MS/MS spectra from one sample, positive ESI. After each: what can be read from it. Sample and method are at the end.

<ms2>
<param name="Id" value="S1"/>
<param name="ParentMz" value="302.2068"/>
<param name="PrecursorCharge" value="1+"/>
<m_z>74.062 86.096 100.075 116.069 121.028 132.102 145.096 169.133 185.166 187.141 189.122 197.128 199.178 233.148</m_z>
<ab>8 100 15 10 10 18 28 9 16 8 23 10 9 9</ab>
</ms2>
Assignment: C14H28N3O4+; most likely C14H27N3O4 as [M+H]+. No structure assigned. Estimated probability 0.97. RT 1.0 min.
Annotated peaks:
86.096 = C5H12N+
100.075 = C5H10NO+
116.069 = C5H10NO2+
121.028 = C7H5O2+
132.102 = C6H14NO2+
145.096 = C6H13N2O2+
169.133 = C9H17N2O+
189.122 = C8H17N2O3+
197.128 = C10H17N2O2+
233.148 = C10H21N2O4+ (loss of C4H7N)

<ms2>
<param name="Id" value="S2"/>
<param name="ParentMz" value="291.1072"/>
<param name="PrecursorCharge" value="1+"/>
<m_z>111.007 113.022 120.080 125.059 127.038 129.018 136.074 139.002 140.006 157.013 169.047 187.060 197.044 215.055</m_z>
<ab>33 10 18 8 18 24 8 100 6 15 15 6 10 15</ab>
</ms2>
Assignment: C12H19O8+ fits the precursor and fragments; [M+H]+ of C12H18O8. Structure not assigned. RT 1.3 min.
Annotated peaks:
111.007 = C5H3O3+
113.022 = C5H5O3+
125.059 = C7H9O2+
127.038 = C6H7O3+
129.018 = C5H5O4+
157.013 = C6H5O5+
187.060 = C8H11O5+
197.044 = C9H9O5+ (loss of C3H10O3)
215.055 = C9H11O6+ (loss of C3H8O2)

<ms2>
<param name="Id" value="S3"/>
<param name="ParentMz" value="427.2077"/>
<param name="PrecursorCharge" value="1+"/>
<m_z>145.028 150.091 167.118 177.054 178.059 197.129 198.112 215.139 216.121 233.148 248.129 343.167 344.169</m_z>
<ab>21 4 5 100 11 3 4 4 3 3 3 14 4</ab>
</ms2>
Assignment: C20H31N2O8+; most likely C20H30N2O8 as [M+H]+. No structure assigned. Likely class: Cinnamic acids and derivatives. Estimated probability 0.94. RT 1.0 min.
Ranked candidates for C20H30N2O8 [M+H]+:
COc1cc(C=CC(=O)NCCCCNCC(=O)C(O)C(O)C(O)CO)ccc1O (in silico) (21%)
something else (79%)
Annotated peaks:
145.028 = C9H5O2+
177.054 = C10H9O3+
215.139 = C10H19N2O3+

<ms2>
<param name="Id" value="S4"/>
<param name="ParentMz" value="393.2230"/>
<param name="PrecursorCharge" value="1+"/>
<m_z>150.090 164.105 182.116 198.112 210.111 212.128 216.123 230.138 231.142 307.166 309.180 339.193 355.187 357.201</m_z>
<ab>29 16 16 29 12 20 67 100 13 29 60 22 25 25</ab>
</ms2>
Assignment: C17H33N2O8+; most likely C17H32N2O8 as [M+H]+. No structure assigned. Likely class: Carboxylic acids and derivatives. Estimated probability 0.96. RT 1.3 min.
Annotated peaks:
150.090 = C9H12NO+
164.105 = C10H14NO+
182.116 = C10H16NO2+
198.112 = C10H16NO3+
210.111 = C11H16NO3+
212.128 = C11H18NO3+
216.123 = C10H18NO4+
230.138 = C11H20NO4+
309.180 = C16H25N2O4+ (loss of CH8O4)
357.201 = C17H29N2O6+ (loss of 2 H2O)

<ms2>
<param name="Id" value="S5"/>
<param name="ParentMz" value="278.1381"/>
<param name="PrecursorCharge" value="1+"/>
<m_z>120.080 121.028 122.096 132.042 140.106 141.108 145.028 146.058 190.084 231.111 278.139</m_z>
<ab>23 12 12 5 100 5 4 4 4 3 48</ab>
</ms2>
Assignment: C15H20NO4+; most likely C15H19NO4 as [M+H]+. No structure assigned. Likely class: Benzene and substituted derivatives. Estimated probability 0.96. RT 1.3 min.
Annotated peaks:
120.080 = C8H10N+
121.028 = C7H5O2+
122.096 = C8H12N+
140.106 = C8H14NO+
278.139 = precursor

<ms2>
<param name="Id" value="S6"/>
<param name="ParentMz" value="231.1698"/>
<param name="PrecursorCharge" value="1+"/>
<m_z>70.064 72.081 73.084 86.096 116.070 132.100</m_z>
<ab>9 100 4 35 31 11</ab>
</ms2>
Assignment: C11H23N2O3+; most likely C11H22N2O3 as [M+H]+. No structure assigned. Likely class: Carboxylic acids and derivatives. Estimated probability 0.99. RT 1.2 min.
Annotated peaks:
70.064 = C4H8N+
72.081 = C4H10N+
86.096 = C5H12N+
116.070 = C5H10NO2+

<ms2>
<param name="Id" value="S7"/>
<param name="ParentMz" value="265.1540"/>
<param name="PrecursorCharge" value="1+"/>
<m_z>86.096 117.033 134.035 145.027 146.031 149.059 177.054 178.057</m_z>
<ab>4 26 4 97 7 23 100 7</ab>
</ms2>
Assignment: Feruloylputrescine, C14H20N2O3, [M+H]+, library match (level 2). SMILES COc1cc(C=CC(=O)NCCCCN)ccc1O. RT 1.1 min.
Annotated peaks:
117.033 = C8H5O+
145.027 = C9H5O2+
149.059 = C9H9O2+ from *C=Cc1ccc(O)c(OC)c1
177.054 = C10H9O3+ feruloyl acylium

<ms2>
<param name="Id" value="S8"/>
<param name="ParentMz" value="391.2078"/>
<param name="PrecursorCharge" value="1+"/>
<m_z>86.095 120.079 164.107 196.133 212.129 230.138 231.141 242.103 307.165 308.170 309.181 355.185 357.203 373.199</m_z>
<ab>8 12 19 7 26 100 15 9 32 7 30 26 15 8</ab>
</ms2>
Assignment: C17H31N2O8+; most likely C17H30N2O8 as [M+H]+. No structure assigned. Likely class: Carboxylic acids and derivatives. Estimated probability 0.91. RT 1.1 min.
Ranked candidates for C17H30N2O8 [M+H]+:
CC(C)CC(NCC(=O)C(O)C(O)C(O)CO)C(=O)N1CCCC1C(=O)O (in silico) (17%)
CCC(C)C(NCC(=O)C(O)C(O)C(O)CO)C(=O)N1CCCC1C(=O)O (in silico) (3%)
something else (80%)
Annotated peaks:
86.095 = C5H12N+
164.107 = C10H14NO+
196.133 = C11H18NO2+
212.129 = C14H16N2+•
230.138 = C11H20NO4+
307.165 = C16H23N2O4+ (loss of CH8O4)
309.181 = C16H25N2O4+ (loss of CH6O4)
355.185 = C17H27N2O6+ (loss of 2 H2O)

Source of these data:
Source given for the study: food metagenome
Instrument: maXis
Material: food
Method: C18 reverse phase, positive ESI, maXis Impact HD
Extract: ethanol-water
Title: GFOP - Food - Plate1-26;28
Accession: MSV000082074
